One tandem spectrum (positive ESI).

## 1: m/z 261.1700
87.044, 6 <C4H7O2+> | 101.023, 8 <C4H5O3+> | 101.060, 53 <C5H9O2+> | 111.117, 30 <C8H15+> | 115.039, 100 <C5H7O3+> | 129.127, 13 <C8H17O+> | 133.050, 13 <C5H9O4+>
Annotation: Ion C13H25O5+, likely [M+H]+ of C13H24O5; structure open. Observed at 7.4 min.
Structure candidates for C13H24O5 [M+H]+, most likely first: COC(=O)CCC(=O)OCCCCCCCCO (in silico): 0.13; not listed: 0.87

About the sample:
Source given for the study: environmental samples
Instrument: Q Exactive
Study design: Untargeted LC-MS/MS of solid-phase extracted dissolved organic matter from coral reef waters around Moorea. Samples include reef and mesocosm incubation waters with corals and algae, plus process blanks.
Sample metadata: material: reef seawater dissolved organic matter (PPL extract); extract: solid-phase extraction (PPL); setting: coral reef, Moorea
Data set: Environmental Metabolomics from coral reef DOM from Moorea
